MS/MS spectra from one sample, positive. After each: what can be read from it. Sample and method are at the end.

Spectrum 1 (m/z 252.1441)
**+++ (above 20% of base peak)** 69.071 [C5H9+]	103.039 [C4H7O3+]	159.102 [C8H15O3+]
**++ (5-20%)** 97.065 [C6H9O+]	104.107	115.076 [C6H11O2+]
**+ (below 5%)** 131.107 [C7H15O2+]
Assignment: C10H22NO6+; most likely C10H18O6 as [M+NH4]+. No structure assigned. Confidence 0.94. Eluted at 241 s.

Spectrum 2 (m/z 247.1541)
**+++ (above 20% of base peak)** 141.091 [C8H13O2+]	173.097
**++ (5-20%)** 69.071 [C5H9+]	93.070 [C7H9+]	97.065 [C6H9O+]	107.086 [C8H11+]	113.060 [C6H9O2+]	119.086 [C9H11+]	131.085 [C10H11+]	145.101 [C11H13+]	147.081 [C10H11O+]	159.080 [C11H11O+]	159.092	159.117	173.132	187.112	188.071	201.090	201.126	219.138	229.085	229.122
Assignment: C12H23O5+; most likely C12H22O5 as [M+H]+. No structure assigned. Confidence 0.98. Eluted at 251 s.
Candidates for C12H22O5 [M+H]+, with the chance of each: 2-[2-(2-hydroxyethoxy)ethoxy]ethyl cyclopentanecarboxylate, O=C(OCCOCCOCCO)C1CCCC1: 13% | none of these: 87%

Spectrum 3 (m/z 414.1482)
**+++ (above 20% of base peak)** 221.107 [C15H13N2+]	366.181 [C21H24N3O3+]
**++ (5-20%)** 73.029	74.097	131.070	172.097 [C8H14NO3+]	247.123 [C17H15N2+]	269.075 [C15H13N2OS+]	414.148 [C21H24N3O4S+ (precursor)]
Assignment: Level 3: related to the [M+H]+ ion of Quetiapine Sulfoxide, [O-][S+]1c2ccccc2N=C(N2CCN(CCOCCO)CC2)c2ccccc21, with +O -H2 (+13.9793 Da). Ion C21H24N3O4S+, neutral C21H23N3O4S. Suggests CH2 oxidized to a carbonyl. The scaffold is a hypothesis. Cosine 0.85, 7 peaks. Eluted at 248 s.

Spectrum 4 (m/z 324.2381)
**+++ (above 20% of base peak)** 59.050 [C3H7O+]	103.039 [C4H7O3+]	115.076 [C6H11O2+]
**++ (5-20%)** 57.034 [C3H5O+]	60.053	74.097	97.065 [C6H9O+]	117.091 [C6H13O2+]
Assignment: C15H34NO6+; most likely C15H30O6 as [M+NH4]+. No structure assigned. Confidence 0.96. Eluted at 281 s.

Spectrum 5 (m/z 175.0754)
**+++ (above 20% of base peak)** 55.018 [C3H3O+]	59.050 [C3H7O+]	91.055 [C7H7+]	105.070 [C8H9+]	119.086 [C9H11+]	133.065 [C9H9O+]	147.080 [C10H11O+]	175.074 [C11H11O2+ (precursor)]
**++ (5-20%)** 87.045 [C4H7O2+]	103.075	129.070 [C10H9+]	131.086 [C10H11+]	133.101	147.116	157.101	160.052
**+ (below 5%)** 117.070 [C9H9+]	147.044 [C9H7O2+]	157.065 [C11H9O+]
Assignment: Ion formula C11H11O2+; adduct and structure open. Confidence 1.00. Eluted at 288 s.

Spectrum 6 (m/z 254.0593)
**+++ (above 20% of base peak)** 92.050 [C6H6N+]	108.045 [C6H6NO+]	156.011 [C6H6NO2S+]	254.059 [C10H12N3O3S+ (precursor)]
**++ (5-20%)** 68.050 [C4H6N+]	93.058 [C6H7N+•]	99.056 [C4H7N2O+]	147.079 [C8H9N3+•]	160.087 [C9H10N3+]	188.082 [C10H10N3O+]
**+ (below 5%)** 110.060 [C6H8NO+]
Assignment: C10H12N3O3S+; most likely C10H11N3O3S as [M+H]+. No structure assigned. Class: Benzene and substituted derivatives. Confidence 1.00. Eluted at 269 s.

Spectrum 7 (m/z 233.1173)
**+++ (above 20% of base peak)** 145.101 [C11H13+]	159.117 [C12H15+]	173.096 [C12H13O+]	187.112 [C13H15O+]	205.122 [C13H17O2+]	233.115 [C14H17O3+ (precursor)]
**++ (5-20%)** 59.050 [C3H7O+]	85.029 [C4H5O2+]	93.070 [C7H9+]	105.070 [C8H9+]	117.070 [C9H9+]	119.085 [C9H11+]	121.101 [C9H13+]	131.086 [C10H11+]	133.101 [C10H13+]	147.080 [C10H11O+]	159.080 [C11H11O+]	187.075 [C12H11O2+]	187.148	191.070 [C11H11O3+]	191.107 [C12H15O2+]	215.107 [C14H15O2+]
Assignment: Ion formula C14H17O3+; adduct and structure open. Confidence 1.00. Eluted at 272 s.

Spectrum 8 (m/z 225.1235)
**+++ (above 20% of base peak)** 152.094 [C8H12N2O+•]	181.134 [C10H17N2O+]	225.124 [C11H17N2O3+ (precursor)]
**++ (5-20%)** 95.050 [C6H7O+]	95.086 [C7H11+]	97.076 [C5H9N2+]	119.086 [C9H11+]	123.080 [C8H11O+]	133.101 [C10H13+]	137.071 [C7H9N2O+]	161.096	163.072	165.090	166.110	179.070 [C10H11O3+]	179.106	197.097	197.131	207.114 [C11H15N2O2+]
**+ (below 5%)** 107.086 [C8H11+]	183.117	196.085
Assignment: C11H17N2O3+; most likely C11H16N2O3 as [M+H]+. No structure assigned. Confidence 0.77. Eluted at 250 s.

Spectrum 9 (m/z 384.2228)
**+++ (above 20% of base peak)** 59.050 [C3H7O+]	74.097	117.055 [C5H9O3+]	131.070 [C6H11O3+]
**++ (5-20%)** 103.039 [C4H7O3+]	103.076 [C5H11O2+]
**+ (below 5%)** 349.128
Assignment: Ion formula C16H34NO9+; adduct and structure open. Confidence 0.98. Eluted at 281 s.

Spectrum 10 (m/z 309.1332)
**+++ (above 20% of base peak)** 59.050 [C3H7O+]
**++ (5-20%)** 57.034 [C3H5O+]	117.055 [C5H9O3+]	117.091 [C6H13O2+]	119.085 [C9H11+]	133.101 [C10H13+]	145.101 [C11H13+]	157.101 [C12H13+]	159.117 [C12H15+]	161.096 [C11H13O+]	171.117 [C13H15+]	175.075 [C11H11O2+]	175.111 [C12H15O+]	189.090 [C12H13O2+]	199.112 [C14H15O+]	203.106 [C13H15O2+]	217.122 [C14H17O2+]	245.116	263.129 [C15H19O4+]	273.110	291.124 [C16H19O5+]	291.161
Assignment: C16H21O6+; most likely C16H20O6 as [M+H]+. No structure assigned. Confidence 0.92. Eluted at 270 s.

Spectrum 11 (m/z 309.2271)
**+++ (above 20% of base peak)** 59.050 [C3H7O+]	83.086 [C6H11+]	126.092
**++ (5-20%)** 55.055 [C4H7+]	57.034 [C3H5O+]	117.091 [C6H13O2+]	166.086	291.169
Assignment: C15H33O6+; most likely C15H32O6 as [M+H]+. No structure assigned. Class: Organooxygen compounds. Confidence 0.95. Eluted at 272 s.
Candidates for C15H32O6 [M+H]+, with the chance of each: PPG (5), CC(O)COC(C)COC(C)COC(C)COC(C)CO: 30% | CC(O)COCC(C)OC(C)COCC(C)OC(C)CO: 5% | 2-[2,3-bis(1-hydroxypropan-2-yloxy)hexoxy]propan-1-ol, CCCC(OC(C)CO)C(COC(C)CO)OC(C)CO: 5% | CC(O)COC(C)COCC(C)OCC(C)OCC(C)O: 3% | none of these: 57%

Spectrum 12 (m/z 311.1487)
**+++ (above 20% of base peak)** 121.065 [C8H9O+]	127.075 [C7H11O2+]	139.075 [C8H11O2+]	149.096 [C10H13O+]	177.091 [C11H13O2+]	205.122 [C13H17O2+]	233.117 [C14H17O3+]	247.133 [C15H19O3+]
**++ (5-20%)** 81.070 [C6H9+]	109.065 [C7H9O+]	125.060 [C7H9O2+]	131.086 [C10H11+]	149.060 [C9H9O2+]	151.075 [C9H11O2+]	159.081 [C11H11O+]	187.112 [C13H15O+]	215.107 [C14H15O2+]	219.101 [C13H15O3+]	219.138 [C14H19O2+]	229.122 [C15H17O2+]	265.143 [C15H21O4+]	275.129 [C16H19O4+]
Assignment: C16H23O6+; most likely C16H22O6 as [M+H]+. No structure assigned. Confidence 0.91. Eluted at 262 s.

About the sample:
Source given for the study: environmental samples
Instrument: Q Exactive HF
Preparation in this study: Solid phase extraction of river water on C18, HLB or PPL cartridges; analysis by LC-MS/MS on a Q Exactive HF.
Extract: PPL solid phase extraction
Material: river water dissolved organic matter
Title: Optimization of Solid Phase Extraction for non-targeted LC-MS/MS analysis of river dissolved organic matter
